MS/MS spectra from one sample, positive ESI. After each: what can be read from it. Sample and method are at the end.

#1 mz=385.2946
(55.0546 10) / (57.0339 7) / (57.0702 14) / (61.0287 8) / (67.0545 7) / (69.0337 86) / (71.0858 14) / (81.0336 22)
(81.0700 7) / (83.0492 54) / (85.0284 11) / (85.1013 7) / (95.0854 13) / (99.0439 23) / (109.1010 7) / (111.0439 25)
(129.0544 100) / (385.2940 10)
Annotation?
Composition C22H41O5+; not identified further. Class: Fatty Acyls. RT 440 s.
Fragment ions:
385.2940 precursor
129.0544 C6H9O3+
111.0439 C6H7O2+
109.1010 C8H13+
99.0439 C5H7O2+
95.0854 C7H11+
85.1013 C6H13+
85.0284 C4H5O2+
83.0492 C5H7O+
81.0700 C6H9+
81.0336 C5H5O+
71.0858 C5H11+
69.0337 C4H5O+
67.0545 C5H7+
61.0287 C2H5O2+
57.0702 C4H9+
57.0339 C3H5O+
55.0546 C4H7+

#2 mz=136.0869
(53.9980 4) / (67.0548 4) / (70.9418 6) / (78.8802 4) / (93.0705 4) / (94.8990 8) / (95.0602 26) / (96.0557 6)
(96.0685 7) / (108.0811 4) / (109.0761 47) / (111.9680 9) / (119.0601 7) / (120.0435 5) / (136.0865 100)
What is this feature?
Composition C7H10N3+; not identified further. RT 513 s.
Fragment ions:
136.0865 precursor
119.0601 C7H7N2+ loss of NH3
109.0761 C6H9N2+ loss of HCN
96.0557 C4H6N3+ loss of C3H4
95.0602 C5H7N2+ loss of C2H3N
67.0548 C5H7+ loss of C2H3N3

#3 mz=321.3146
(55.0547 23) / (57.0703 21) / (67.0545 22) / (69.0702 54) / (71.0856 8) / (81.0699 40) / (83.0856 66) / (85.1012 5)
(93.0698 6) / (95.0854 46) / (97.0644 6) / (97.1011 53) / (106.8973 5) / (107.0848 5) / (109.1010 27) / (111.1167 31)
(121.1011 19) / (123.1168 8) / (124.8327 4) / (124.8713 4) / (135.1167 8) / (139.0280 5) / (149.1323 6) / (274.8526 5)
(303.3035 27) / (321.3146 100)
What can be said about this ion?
Composition C22H41O+; not identified further. Class: Fatty Acyls. RT 544 s.
Fragment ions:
321.3146 precursor
303.3035 C22H39+ loss of H2O
149.1323 C11H17+
135.1167 C10H15+
123.1168 C9H15+
121.1011 C9H13+
111.1167 C8H15+
109.1010 C8H13+
107.0848 C8H11+
97.1011 C7H13+
97.0644 C6H9O+
95.0854 C7H11+
93.0698 C7H9+
85.1012 C6H13+
83.0856 C6H11+
81.0699 C6H9+
71.0856 C5H11+
69.0702 C5H9+
67.0545 C5H7+
57.0703 C4H9+
55.0547 C4H7+

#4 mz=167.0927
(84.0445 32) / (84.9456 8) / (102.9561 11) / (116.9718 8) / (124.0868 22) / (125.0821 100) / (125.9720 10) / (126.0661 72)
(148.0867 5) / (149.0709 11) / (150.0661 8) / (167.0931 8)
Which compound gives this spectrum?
Composition C7H11N4O+; not identified further. Class: Organonitrogen compounds. RT 702 s.
Fragment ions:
167.0931 precursor
150.0661 C7H8N3O+ loss of NH3
126.0661 C5H8N3O+ loss of C2H3N
125.0821 C5H9N4+ loss of C2H2O
124.0868 C6H10N3+ loss of HNCO
84.0445 C4H6NO+ loss of C3H5N3

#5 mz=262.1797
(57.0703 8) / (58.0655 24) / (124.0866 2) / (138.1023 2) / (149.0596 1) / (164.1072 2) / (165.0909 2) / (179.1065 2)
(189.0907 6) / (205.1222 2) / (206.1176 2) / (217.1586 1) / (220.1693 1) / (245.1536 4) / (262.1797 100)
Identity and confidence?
Composition C16H24NO2+; not identified further. RT 709 s.
Fragment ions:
262.1797 precursor
245.1536 C16H21O2+ loss of NH3
220.1693 C14H22NO+ loss of C2H2O
217.1586 C15H21O+ loss of CH3NO
206.1176 C12H16NO2+ loss of C4H8
205.1222 C13H17O2+ loss of C3H7N
189.0907 C12H13O2+ loss of C4H11N
179.1065 C11H15O2+ loss of C5H9N
165.0909 C10H13O2+ loss of C6H11N
164.1072 C10H14NO+ loss of C6H10O
149.0596 C9H9O2+
58.0655 C3H8N+
57.0703 C4H9+

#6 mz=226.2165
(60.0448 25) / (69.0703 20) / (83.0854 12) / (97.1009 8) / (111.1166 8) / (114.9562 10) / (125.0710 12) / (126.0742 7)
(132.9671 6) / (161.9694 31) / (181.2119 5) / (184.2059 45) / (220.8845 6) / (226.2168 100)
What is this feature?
Composition C14H28NO+; not identified further. RT 711 s.
Fragment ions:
226.2168 precursor
184.2059 C12H26N+ loss of C2H2O
111.1166 C8H15+
97.1009 C7H13+
83.0854 C6H11+
69.0703 C5H9+
60.0448 C2H6NO+

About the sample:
Organism or sample type: Homo sapiens
Mass spectrometer: Q Exactive
Preparation in this study: Plasma extracted with methanol-water (4:1) with sulfa-drug internal standards; reverse-phase C18 LC-MS/MS on Q Exactive, positive electrospray.
Study design: Human blood plasma metabolomics from healthy volunteers studied under sleep conditions: baseline versus sleep-deprived/restricted (SCD) across two visits. Plasma was sampled at several times of day.
Extract: methanol-water (4:1)
Sampling clock time: 5:20
Time: Visit1
Method: C18 positive mode Q Exactive
Clinical group: sleep deprivation
Material: blood plasma
Project: ONR Primary - Human-Plasma
Repository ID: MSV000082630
